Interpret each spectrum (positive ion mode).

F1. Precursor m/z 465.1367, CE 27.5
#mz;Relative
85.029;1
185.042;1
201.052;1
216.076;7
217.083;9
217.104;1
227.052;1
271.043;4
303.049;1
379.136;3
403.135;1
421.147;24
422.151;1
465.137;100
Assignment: Peaks explained: 421.147 C19H26NaO9+, 379.136 C17H24NaO8+, 271.043 C9H12NaO8+, 217.083 C11H14NaO3+. Ion C20H26NaO11+, likely [M+Na]+ of C20H26O11; structure open.
Candidates for C20H26O11 [M+Na]+, with the chance of each: 0.18 CC=Cc1cc(OC)c(OC2OC(COC(=O)CC(=O)O)C(O)C(O)C2O)c(OC)c1 (in silico); 0.82 other

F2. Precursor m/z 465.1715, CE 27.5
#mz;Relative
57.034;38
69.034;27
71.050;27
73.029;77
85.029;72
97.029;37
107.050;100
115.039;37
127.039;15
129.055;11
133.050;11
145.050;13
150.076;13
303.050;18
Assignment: Ion C18H29N2O12+, likely [M+NH4]+ of C18H25NO12; structure open. Class: Organooxygen compounds.
Candidates for C18H25NO12 [M+NH4]+, with the chance of each: 0.20 O=[N+]([O-])Cc1ccc(OC2OC(COC3OCC(O)C(O)C3O)C(O)C(O)C2O)cc1 (in silico); 0.80 other

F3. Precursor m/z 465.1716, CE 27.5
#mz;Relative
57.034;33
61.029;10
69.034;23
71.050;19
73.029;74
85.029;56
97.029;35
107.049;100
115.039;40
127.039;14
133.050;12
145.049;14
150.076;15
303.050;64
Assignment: Assigned ions: 303.050 C15H11O7+, 115.039 C5H7O3+, 107.049 C7H7O+, 97.029 C5H5O2+, 85.029 C4H5O2+, 73.029 C3H5O2+. Ion C18H29N2O12+, likely [M+NH4]+ of C18H25NO12; structure open. Class: Organooxygen compounds.
Candidates for C18H25NO12 [M+NH4]+, with the chance of each: 0.20 O=[N+]([O-])Cc1ccc(OC2OC(COC3OCC(O)C(O)C3O)C(O)C(O)C2O)cc1 (in silico); 0.80 other

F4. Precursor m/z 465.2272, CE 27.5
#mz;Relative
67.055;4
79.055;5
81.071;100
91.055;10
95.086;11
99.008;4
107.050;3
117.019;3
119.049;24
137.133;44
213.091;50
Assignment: Best ion formula, uncertain: C28H33O6+.

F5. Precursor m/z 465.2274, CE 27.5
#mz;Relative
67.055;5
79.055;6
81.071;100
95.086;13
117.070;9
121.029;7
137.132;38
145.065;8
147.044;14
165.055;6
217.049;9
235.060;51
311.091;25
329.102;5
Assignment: Fragments: 311.091 C18H15O5+, 235.060 C12H11O5+, 147.044 C9H7O2+, 137.132 C10H17+, 95.086 C7H11+, 81.071 C6H9+. Best ion formula, uncertain: C28H33O6+.

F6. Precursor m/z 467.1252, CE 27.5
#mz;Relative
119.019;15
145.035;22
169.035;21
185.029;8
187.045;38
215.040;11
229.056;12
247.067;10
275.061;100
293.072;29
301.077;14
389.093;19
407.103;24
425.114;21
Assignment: No confident match or formula.

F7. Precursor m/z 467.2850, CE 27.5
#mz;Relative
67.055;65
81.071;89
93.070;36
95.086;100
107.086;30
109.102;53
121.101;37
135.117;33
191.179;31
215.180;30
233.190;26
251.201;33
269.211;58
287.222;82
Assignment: Ion C22H43O10+, likely [M+H]+ of C22H42O10; structure open.

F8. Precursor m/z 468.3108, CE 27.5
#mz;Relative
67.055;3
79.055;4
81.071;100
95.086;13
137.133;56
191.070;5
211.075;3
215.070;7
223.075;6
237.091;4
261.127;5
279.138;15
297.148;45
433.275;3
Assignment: Ion C29H42NO4+, likely [M+NH4]+ of C29H38O4; structure open.

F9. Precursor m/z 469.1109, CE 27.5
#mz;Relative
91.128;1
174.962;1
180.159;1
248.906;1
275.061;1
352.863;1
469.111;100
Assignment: No annotation.

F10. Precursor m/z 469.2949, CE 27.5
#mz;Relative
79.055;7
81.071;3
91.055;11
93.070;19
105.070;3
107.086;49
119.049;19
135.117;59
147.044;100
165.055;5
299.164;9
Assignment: Assigned ions: 147.044 C9H7O2+, 135.117 C10H15+, 119.049 C8H7O+, 107.086 C8H11+, 93.070 C7H9+, 91.055 C7H7+. Ion formula C29H41O5+; adduct and structure open.

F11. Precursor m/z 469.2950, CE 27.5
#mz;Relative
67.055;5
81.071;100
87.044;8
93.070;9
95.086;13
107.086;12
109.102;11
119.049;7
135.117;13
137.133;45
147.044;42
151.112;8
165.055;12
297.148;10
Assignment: Peaks explained: 147.044 C9H7O2+, 137.133 C10H17+, 81.071 C6H9+. Best ion formula, uncertain: C29H41O5+.

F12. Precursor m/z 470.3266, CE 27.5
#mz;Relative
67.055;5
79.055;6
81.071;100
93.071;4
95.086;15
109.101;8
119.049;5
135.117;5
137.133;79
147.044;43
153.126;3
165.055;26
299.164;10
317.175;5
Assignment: Ion formula C29H44NO4+; adduct and structure open.

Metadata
Species named by the depositors: Michelia maudiae
Acquired on: Q Exactive
Title: Reference metabolome of Michelia maudiae, several tissues, redundant spectra removed
